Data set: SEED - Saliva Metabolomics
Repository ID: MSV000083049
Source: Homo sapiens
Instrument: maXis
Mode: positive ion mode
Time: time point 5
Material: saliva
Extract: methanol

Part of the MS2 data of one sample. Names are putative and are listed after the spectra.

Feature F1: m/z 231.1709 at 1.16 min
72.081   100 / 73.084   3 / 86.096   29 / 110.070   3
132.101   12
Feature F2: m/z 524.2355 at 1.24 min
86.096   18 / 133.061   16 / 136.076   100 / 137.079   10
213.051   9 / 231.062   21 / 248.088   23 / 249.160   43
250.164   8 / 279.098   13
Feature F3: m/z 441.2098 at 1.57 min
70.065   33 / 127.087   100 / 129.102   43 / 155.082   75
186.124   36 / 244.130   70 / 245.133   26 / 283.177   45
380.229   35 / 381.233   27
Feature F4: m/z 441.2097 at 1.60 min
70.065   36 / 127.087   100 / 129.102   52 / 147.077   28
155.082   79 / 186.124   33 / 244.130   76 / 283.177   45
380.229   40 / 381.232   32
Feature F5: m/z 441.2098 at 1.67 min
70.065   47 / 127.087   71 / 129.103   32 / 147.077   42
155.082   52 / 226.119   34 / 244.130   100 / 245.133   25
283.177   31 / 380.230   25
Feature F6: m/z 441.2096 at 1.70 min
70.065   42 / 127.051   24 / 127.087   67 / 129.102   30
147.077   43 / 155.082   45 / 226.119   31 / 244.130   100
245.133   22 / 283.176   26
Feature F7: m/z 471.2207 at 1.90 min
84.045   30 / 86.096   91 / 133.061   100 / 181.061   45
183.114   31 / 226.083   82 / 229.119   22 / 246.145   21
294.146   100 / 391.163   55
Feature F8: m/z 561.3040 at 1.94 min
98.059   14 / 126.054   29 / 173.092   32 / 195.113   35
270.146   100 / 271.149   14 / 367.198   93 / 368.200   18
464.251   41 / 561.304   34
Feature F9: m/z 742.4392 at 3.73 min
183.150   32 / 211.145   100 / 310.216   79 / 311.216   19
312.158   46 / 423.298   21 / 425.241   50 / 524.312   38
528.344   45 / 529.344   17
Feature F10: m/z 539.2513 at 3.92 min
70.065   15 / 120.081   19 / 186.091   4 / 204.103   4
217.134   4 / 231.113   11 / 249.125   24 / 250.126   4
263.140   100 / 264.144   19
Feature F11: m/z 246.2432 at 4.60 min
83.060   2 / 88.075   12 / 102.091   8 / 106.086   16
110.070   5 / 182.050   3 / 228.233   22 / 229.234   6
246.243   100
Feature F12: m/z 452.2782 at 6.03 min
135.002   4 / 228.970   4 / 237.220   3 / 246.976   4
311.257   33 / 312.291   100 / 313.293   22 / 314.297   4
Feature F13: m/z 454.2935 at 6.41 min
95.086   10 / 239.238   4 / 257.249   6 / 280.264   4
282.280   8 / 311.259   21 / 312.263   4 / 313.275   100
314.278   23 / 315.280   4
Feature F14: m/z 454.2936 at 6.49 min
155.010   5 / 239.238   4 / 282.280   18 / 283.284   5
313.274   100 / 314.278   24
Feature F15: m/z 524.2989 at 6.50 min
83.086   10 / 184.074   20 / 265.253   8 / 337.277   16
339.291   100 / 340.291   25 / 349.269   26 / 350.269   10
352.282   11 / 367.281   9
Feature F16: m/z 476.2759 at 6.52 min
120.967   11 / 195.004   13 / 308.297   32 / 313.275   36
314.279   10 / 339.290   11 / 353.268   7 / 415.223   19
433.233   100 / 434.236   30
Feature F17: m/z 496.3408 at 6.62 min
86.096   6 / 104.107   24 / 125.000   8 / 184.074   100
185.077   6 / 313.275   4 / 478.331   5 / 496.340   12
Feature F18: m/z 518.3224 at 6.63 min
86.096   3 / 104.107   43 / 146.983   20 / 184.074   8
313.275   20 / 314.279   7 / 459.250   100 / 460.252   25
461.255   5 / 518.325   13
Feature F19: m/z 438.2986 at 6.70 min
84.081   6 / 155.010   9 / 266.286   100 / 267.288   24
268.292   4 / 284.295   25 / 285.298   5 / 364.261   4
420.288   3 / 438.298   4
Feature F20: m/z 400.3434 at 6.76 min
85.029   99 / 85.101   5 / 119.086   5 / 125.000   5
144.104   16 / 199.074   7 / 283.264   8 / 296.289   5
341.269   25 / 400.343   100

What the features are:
F1 (231.1709): C11H23N2O3+; most likely C11H22N2O3 as [M+H]+. No structure assigned. Class: Carboxylic acids and derivatives.
Chance of each structure for C11H22N2O3 [M+H]+: Valylleucine, CC(C)CC(NC(=O)C(N)C(C)C)C(=O)O (8%) | ValylIsoleucine, CCC(C)C(NC(=O)C(N)C(C)C)C(=O)O (5%) | not listed (87%)
Peaks: 86.096 C5H12N+ | 72.081 C4H10N+
F2 (524.2355): C23H34N5O9+; most likely C23H33N5O9 as [M+H]+. No structure assigned. Class: Polypeptides.
Peaks: 279.098 C13H15N2O5+ | 249.160 C14H21N2O2+ | 248.088 C8H14N3O6+ | 231.062 C8H11N2O6+ | 213.051 C8H9N2O5+ | 136.076 C8H10NO+ | 133.061 C4H9N2O3+ | 86.096 C5H12N+
F3 (441.2098): C18H29N6O7+; most likely C18H28N6O7 as [M+H]+. No structure assigned.
Chance of each structure for C18H28N6O7 [M+H]+: NC(=O)CCC(NC(=O)C1CCCN1C(=O)C1CCCN1C(=O)CNC(N)=O)C(=O)O (in silico) (17%) | not listed (83%)
Peaks: 283.177 C13H23N4O3+ | 244.130 C10H18N3O4+ | 186.124 C8H16N3O2+ | 155.082 C7H11N2O2+ | 129.102 C6H13N2O+ | 127.087 C6H11N2O+ | 70.065 C4H8N+
F4 (441.2097): C18H29N6O7+; most likely C18H28N6O7 as [M+H]+. No structure assigned.
Chance of each structure for C18H28N6O7 [M+H]+: NC(=O)CCC(NC(=O)C1CCCN1C(=O)C1CCCN1C(=O)CNC(N)=O)C(=O)O (in silico) (17%) | not listed (83%)
Peaks: 283.177 C13H23N4O3+ | 244.130 C10H18N3O4+ | 186.124 C8H16N3O2+ | 155.082 C7H11N2O2+ | 147.077 C5H11N2O3+ | 129.102 C6H13N2O+ | 127.087 C6H11N2O+ | 70.065 C4H8N+
F5 (441.2098): C18H29N6O7+; most likely C18H28N6O7 as [M+H]+. No structure assigned. (p = 0.92).
Chance of each structure for C18H28N6O7 [M+H]+: NC(=O)CCC(NC(=O)C1CCCN1C(=O)C1CCCN1C(=O)CNC(N)=O)C(=O)O (in silico) (17%) | not listed (83%)
Peaks: 283.177 C13H23N4O3+ | 244.130 C10H18N3O4+ | 226.119 C10H16N3O3+ | 155.082 C7H11N2O2+ | 147.077 C5H11N2O3+ | 129.103 C6H13N2O+ | 127.087 C6H11N2O+ | 70.065 C4H8N+
F6 (441.2096): C18H29N6O7+; most likely C18H28N6O7 as [M+H]+. No structure assigned.
Chance of each structure for C18H28N6O7 [M+H]+: NC(=O)CCC(NC(=O)C1CCCN1C(=O)C1CCCN1C(=O)CNC(N)=O)C(=O)O (in silico) (17%) | not listed (83%)
Peaks: 244.130 C10H18N3O4+ | 226.119 C10H16N3O3+ | 155.082 C7H11N2O2+ | 147.077 C5H11N2O3+ | 129.102 C6H13N2O+ | 127.087 C6H11N2O+ | 127.051 C5H7N2O2+ | 70.065 C4H8N+
F7 (471.2207): C19H31N6O8+; most likely C19H30N6O8 as [M+H]+. No structure assigned. Class: Polypeptides. (p = 0.94).
Chance of each structure for C19H30N6O8 [M+H]+: CC(C)CC(NC(=O)C(CC(N)=O)NC(=O)C1CCC(=O)N1)C(=O)NC(CC(N)=O)C(=O)O (in silico) (20%) | not listed (80%)
Peaks: 391.163 C18H23N4O6+ | 294.146 C14H20N3O4+ | 246.145 C10H20N3O4+ | 226.083 C9H12N3O4+ | 183.114 C9H15N2O2+ | 181.061 C8H9N2O3+ | 133.061 C4H9N2O3+ | 86.096 C5H12N+ | 84.045 C4H6NO+
F8 (561.3040): C27H41N6O7+; most likely C27H40N6O7 as [M+H]+. No structure assigned. Class: Polypeptides. (p = 0.95).
Chance of each structure for C27H40N6O7 [M+H]+: O=C(O)CNC(=O)C1CCCN1C(=O)C1CCCN1C(=O)C1CCCN1C(=O)C1CCCN1C(=O)C1CCCN1 (in silico) (20%) | O=C(O)C1CCCN1C(=O)CNC(=O)C1CCCN1C(=O)C1CCCN1C(=O)C1CCCN1C(=O)C1CCCN1 (in silico) (3%) | not listed (77%)
Peaks: 561.304 C27H41N6O7+ precursor | 464.251 C22H34N5O6+ | 367.198 C17H27N4O5+ | 195.113 C10H15N2O2+ | 173.092 C7H13N2O3+ | 126.054 C6H8NO2+ | 98.059 C5H8NO+
F9 (742.4392): C34H60N7O11+; most likely C34H59N7O11 as [M+H]+. No structure assigned.
Peaks: 528.344 C30H46N3O5+ | 425.241 C20H33N4O6+ | 423.298 C22H39N4O4+ | 312.158 C15H18N7O+ | 211.145 C11H19N2O2+ | 183.150 C10H19N2O+
F10 (539.2513): The ion is C28H35N4O7+. (p = 1.00).
Peaks: 263.140 C14H19N2O3+ | 249.125 C13H17N2O3+ | 231.113 C13H15N2O2+ | 217.134 C13H17N2O+ | 186.091 C12H12NO+ | 120.081 C8H10N+ | 70.065 C4H8N+
F11 (246.2432): The ion is C14H32NO2+. (p = 1.00).
Chance of each structure: 2-[decyl(2-hydroxyethyl)amino]ethanol, CCCCCCCCCCN(CCO)CCO as [M+H]+ (43%) | Myristic acid, CCCCCCCCCCCCCC(=O)O as [M+NH4]+ (12%) | not listed (45%)
Peaks: 246.243 C14H32NO2+ precursor | 228.233 C14H30NO+ | 106.086 C4H12NO2+ | 102.091 C5H12NO+ | 88.075 C4H10NO+
F12 (452.2782): [M+H]+ of LPE 16:1, C21H42NO7P (rule-based lipid annotation).
Peaks: 312.291 C19H38NO2+
F13 (454.2935): [M+H]+ of LPE 16:0, C21H44NO7P (rule-based lipid annotation).
Peaks: 313.275 C19H37O3+ | 311.259 C19H35O3+ | 282.280 C18H36NO+ | 239.238 C16H31O+ | 95.086 C7H11+
F14 (454.2936): [M+H]+ of LPE 16:0, C21H44NO7P (rule-based lipid annotation).
Peaks: 313.274 C19H37O3+ | 282.280 C18H36NO+ | 155.010 C3H8O5P+
F15 (524.2989): C24H47NO9P+; most likely C24H46NO9P as [M+H]+. No structure assigned. Class: Glycerophospholipids. (p = 0.94).
Peaks: 339.291 C21H39O3+ | 265.253 C18H33O+ | 184.074 C5H15NO4P+ | 83.086 C6H11+
F16 (476.2759): Tentative: LPE 16:0 (C21H44NO7P, [M+Na]+). Compound class: lysophosphatidylethanolamine.
Peaks: 433.233 C19H39NaO7P+ | 415.223 C19H37NaO6P+ | 353.268 C19H38NaO4+ | 313.275 C19H37O3+ | 195.004 C3H9NaO6P+
F17 (496.3408): Fragments are those of a lysophosphatidylcholine. Mass fits LPC 16:0, C24H50NO7P, as [M+H]+.
Peaks: 496.340 C24H51NO7P+ precursor | 478.331 C24H49NO6P+ | 313.275 C19H37O3+ | 184.074 C5H15NO4P+ | 125.000 C2H6O4P+ | 104.107 C5H14NO+ | 86.096 C5H12N+
F18 (518.3224): Level 3: C24H50NO7P | [M+Na]+ | LPC 16:0 or isomer. Belongs to lysophosphatidylcholine.
Peaks: 518.325 C24H50NNaO7P+ precursor | 459.250 C21H41NaO7P+ | 313.275 C19H37O3+ | 104.107 C5H14NO+ | 86.096 C5H12N+
F19 (438.2986): [M+H]+ of LPE O-16:1, C21H44NO6P; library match, given at the level the spectrum supports. Belongs to ether lysophosphatidylethanolamine.
Peaks: 438.298 C21H45NO6P+ precursor | 420.288 C21H43NO5P+ | 364.261 C18H39NO4P+ | 284.295 C18H38NO+ | 155.010 C3H8O5P+ | 84.081 C5H10N+
F20 (400.3434): The ion is C23H46NO4+. Class: Fatty Acyls. (p = 1.00).
Peaks: 400.343 C23H46NO4+ precursor | 341.269 C20H37O4+ | 283.264 C18H35O2+ | 119.086 C9H11+ | 85.101 C6H13+ | 85.029 C4H5O2+
